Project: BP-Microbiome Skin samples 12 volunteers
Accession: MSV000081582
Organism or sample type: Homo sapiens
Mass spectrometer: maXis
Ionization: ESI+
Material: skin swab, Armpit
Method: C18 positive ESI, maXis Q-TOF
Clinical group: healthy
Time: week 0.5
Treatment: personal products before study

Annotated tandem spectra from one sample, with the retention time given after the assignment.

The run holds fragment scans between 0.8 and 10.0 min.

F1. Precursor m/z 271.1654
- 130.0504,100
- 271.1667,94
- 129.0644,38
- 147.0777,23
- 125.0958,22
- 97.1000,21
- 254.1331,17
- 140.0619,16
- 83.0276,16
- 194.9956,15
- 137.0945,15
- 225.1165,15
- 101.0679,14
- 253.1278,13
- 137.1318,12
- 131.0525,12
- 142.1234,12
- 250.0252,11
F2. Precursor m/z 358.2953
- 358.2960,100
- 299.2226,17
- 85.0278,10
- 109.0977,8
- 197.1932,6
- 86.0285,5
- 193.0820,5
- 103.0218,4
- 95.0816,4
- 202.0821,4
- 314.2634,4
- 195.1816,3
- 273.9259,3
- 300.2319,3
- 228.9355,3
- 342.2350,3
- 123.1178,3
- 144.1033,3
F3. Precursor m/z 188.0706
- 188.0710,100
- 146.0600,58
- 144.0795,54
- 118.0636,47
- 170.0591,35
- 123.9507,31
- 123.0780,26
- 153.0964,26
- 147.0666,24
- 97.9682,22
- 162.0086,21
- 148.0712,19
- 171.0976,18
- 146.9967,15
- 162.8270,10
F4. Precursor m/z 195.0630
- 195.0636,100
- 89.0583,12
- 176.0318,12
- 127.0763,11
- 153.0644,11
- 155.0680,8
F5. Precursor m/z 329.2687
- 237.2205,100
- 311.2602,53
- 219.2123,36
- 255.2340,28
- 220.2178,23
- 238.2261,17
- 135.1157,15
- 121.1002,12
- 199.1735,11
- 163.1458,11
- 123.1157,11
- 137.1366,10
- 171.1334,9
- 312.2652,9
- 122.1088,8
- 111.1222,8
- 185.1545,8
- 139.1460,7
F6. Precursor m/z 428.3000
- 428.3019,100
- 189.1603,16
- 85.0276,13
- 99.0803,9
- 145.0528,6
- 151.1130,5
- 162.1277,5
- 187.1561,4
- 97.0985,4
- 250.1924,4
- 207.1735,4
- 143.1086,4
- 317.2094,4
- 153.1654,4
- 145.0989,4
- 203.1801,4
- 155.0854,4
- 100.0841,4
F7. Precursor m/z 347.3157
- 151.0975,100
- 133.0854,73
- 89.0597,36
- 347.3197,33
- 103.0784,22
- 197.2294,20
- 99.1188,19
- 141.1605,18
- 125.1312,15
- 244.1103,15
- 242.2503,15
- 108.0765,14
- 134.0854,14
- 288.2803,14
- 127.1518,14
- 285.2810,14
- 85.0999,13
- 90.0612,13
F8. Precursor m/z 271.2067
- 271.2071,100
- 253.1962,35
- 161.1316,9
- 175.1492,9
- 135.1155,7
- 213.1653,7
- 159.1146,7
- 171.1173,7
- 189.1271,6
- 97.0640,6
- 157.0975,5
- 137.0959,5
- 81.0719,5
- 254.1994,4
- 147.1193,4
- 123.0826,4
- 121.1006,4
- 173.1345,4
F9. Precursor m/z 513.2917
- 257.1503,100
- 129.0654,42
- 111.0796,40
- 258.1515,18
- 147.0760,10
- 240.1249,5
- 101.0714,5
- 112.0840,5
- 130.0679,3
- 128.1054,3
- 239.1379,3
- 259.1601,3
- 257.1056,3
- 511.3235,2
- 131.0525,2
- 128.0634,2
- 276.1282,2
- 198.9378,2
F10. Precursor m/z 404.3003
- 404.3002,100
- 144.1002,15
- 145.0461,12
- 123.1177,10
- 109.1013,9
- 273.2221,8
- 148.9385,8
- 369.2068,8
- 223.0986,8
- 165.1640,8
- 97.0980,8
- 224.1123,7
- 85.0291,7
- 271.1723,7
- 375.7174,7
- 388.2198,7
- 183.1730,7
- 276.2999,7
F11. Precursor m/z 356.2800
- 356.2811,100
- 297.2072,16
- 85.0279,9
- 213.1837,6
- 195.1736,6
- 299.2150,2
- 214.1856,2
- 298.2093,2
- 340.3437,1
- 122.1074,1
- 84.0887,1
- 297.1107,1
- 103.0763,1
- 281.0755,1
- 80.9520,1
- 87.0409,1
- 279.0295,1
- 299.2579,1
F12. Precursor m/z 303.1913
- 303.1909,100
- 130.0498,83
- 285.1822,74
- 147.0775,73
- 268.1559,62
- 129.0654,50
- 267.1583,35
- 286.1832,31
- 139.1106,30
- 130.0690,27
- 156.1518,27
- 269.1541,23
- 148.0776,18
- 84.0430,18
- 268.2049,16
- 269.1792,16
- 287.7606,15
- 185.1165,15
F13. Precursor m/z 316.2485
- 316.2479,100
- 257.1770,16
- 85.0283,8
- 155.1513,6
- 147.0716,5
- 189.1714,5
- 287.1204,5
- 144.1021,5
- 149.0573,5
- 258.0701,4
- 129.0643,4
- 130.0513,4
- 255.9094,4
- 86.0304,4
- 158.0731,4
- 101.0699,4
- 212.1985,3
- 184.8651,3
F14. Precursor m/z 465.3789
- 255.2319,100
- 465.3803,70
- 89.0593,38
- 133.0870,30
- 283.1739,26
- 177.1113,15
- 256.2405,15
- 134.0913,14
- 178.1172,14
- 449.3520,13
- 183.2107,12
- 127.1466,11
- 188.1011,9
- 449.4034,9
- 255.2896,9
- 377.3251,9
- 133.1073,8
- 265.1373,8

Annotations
F1 (271.1654): Likely formula C13H22N2O4 ([M+H]+, ion C13H23N2O4+). Likely class: Carboxylic acids and derivatives. RT 3.28 min.
Peak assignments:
- 97.1000 = C7H13+
- 125.0958 = C8H13O+
- 129.0644 = C5H9N2O2+
- 130.0504 = C5H8NO3+
- 137.0945 = C9H13O+
- 137.1318 = C10H17+
- 142.1234 = C8H16NO+
- 147.0777 = C5H11N2O3+
- 271.1667 = C13H23N2O4+ (precursor)
F2 (358.2953): [M+H]+ of CAR 13:0, C20H39NO4 (rule-based lipid annotation). RT 5.36 min.
Peak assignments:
- 85.0278 = C4H5O2+
- 123.1178 = C9H15+
- 299.2226 = C17H31O4+
- 358.2960 = C20H40NO4+ (precursor)
F3 (188.0706): The ion is C11H10NO2+. RT 1.48 min.
Peak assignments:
- 118.0636 = C8H8N+
- 144.0795 = C10H10N+
- 146.0600 = C9H8NO+
- 170.0591 = C11H8NO+
- 188.0710 = C11H10NO2+ (precursor)
F4 (195.0630): Likely formula C8H12O4 ([M+Na]+, ion C8H12NaO4+). Another ion of the same compound would help confirm this. RT 2.60 min.
Peak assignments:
- 89.0583 = C4H9O2+
- 127.0763 = C7H11O2+
- 195.0636 = C8H12NaO4+ (precursor)
F5 (329.2687): The ion is C19H37O4+. RT 7.01 min.
Peak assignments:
- 121.1002 = C9H13+
- 123.1157 = C9H15+
- 135.1157 = C10H15+
- 185.1545 = C11H21O2+
- 219.2123 = C16H27+
- 237.2205 = C16H29O+
- 255.2340 = C16H31O2+
- 311.2602 = C19H35O3+
F6 (428.3000): [M+H]+ of CAR 16:2;O2, C23H41NO6 (rule-based lipid annotation). RT 4.26 min.
Peak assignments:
- 85.0276 = C4H5O2+
- 99.0803 = C6H11O+
- 151.1130 = C10H15O+
- 155.0854 = C12H11+
- 162.1277 = C11H16N+
- 203.1801 = C15H23+
- 207.1735 = C14H23O+
- 317.2094 = C20H29O3+
- 428.3019 = C23H42NO6+ (precursor)
F7 (347.3157): Likely formula C20H42O4 ([M+H]+, ion C20H43O4+). RT 7.65 min.
Candidates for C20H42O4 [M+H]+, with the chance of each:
- 45% 2-[2-(2-tetradecoxyethoxy)ethoxy]ethanol, CCCCCCCCCCCCCCOCCOCCOCCO
- 3% 1-[2-[2-(2-hexoxyethoxy)ethoxy]ethoxy]octane, CCCCCCCCOCCOCCOCCOCCCCCC
- 3% 2-[2-(2-tetradecan-2-yloxyethoxy)ethoxy]ethanol, CCCCCCCCCCCCC(C)OCCOCCOCCO
- 49% something else
Peak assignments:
- 85.0999 = C6H13+
- 125.1312 = C9H17+
- 151.0975 = C6H15O4+
- 285.2810 = C18H37O2+
F8 (271.2067): The ion is C19H27O+. RT 4.14 min.
Peak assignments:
- 97.0640 = C6H9O+
- 121.1006 = C9H13+
- 135.1155 = C10H15+
- 137.0959 = C9H13O+
- 161.1316 = C12H17+
- 171.1173 = C13H15+
- 175.1492 = C13H19+
- 189.1271 = C13H17O+
- 213.1653 = C16H21+
- 253.1962 = C19H25+
- 271.2071 = C19H27O+ (precursor)
F9 (513.2917): The ion is C24H41N4O8+. Likely class: Carboxylic acids and derivatives. RT 2.91 min.
Peak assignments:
- 101.0714 = C4H9N2O+
- 111.0796 = C7H11O+
- 129.0654 = C5H9N2O2+
- 147.0760 = C5H11N2O3+
- 257.1503 = C12H21N2O4+
F10 (404.3003): CAR 14:0;O2, C21H41NO6, [M+H]+; acylcarnitine by its class-specific fragments. The places of the oxygens and of any double bond are not determined. RT 3.88 min.
Peak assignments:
- 85.0291 = C4H5O2+
- 109.1013 = C8H13+
- 123.1177 = C9H15+
- 165.1640 = C12H21+
- 183.1730 = C12H23O+
- 224.1123 = C8H18NO6+
- 273.2221 = C19H29O+
- 404.3002 = C21H42NO6+ (precursor)
F11 (356.2800): Lipid: CAR 13:1 (C20H37NO4, [M+H]+). The chain is known only by its carbons and double bonds. RT 5.24 min.
Peak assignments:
- 85.0279 = C4H5O2+
- 103.0763 = C5H11O2+
- 195.1736 = C13H23O+
- 213.1837 = C13H25O2+
- 297.2072 = C17H29O4+
- 299.2579 = C18H35O3+
- 356.2811 = C20H38NO4+ (precursor)
F12 (303.1913): Likely formula C14H26N2O5 ([M+H]+, ion C14H27N2O5+). Likely class: Carboxylic acids and derivatives. RT 3.23 min.
Peak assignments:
- 84.0430 = C4H6NO+
- 129.0654 = C5H9N2O2+
- 130.0498 = C5H8NO3+
- 139.1106 = C9H15O+
- 147.0775 = C5H11N2O3+
- 185.1165 = C10H17O3+
- 268.1559 = C14H22NO4+
- 285.1822 = C14H25N2O4+
- 303.1909 = C14H27N2O5+ (precursor)
F13 (316.2485): Fragments are those of a acylcarnitine. Mass fits CAR 10:0, C17H33NO4, as [M+H]+. RT 4.49 min.
Peak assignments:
- 85.0283 = C4H5O2+
- 144.1021 = C7H14NO2+
- 316.2479 = C17H34NO4+ (precursor)
F14 (465.3789): Likely formula C25H52O7 ([M+H]+, ion C25H53O7+). RT 7.25 min.
Candidates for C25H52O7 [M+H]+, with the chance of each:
- 26% CCCCCCCCCCCCCOCCOCCOCCOCCOCCOCCO
- 4% CC(C)CCCCCCCCCCOCCOCCOCCOCCOCCOCCO
- 70% something else
Peak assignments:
- 127.1466 = C9H19+
- 183.2107 = C13H27+
- 255.2319 = C16H31O2+
- 283.1739 = C12H27O7+
- 377.3251 = C21H45O5+
- 465.3803 = C25H53O7+ (precursor)
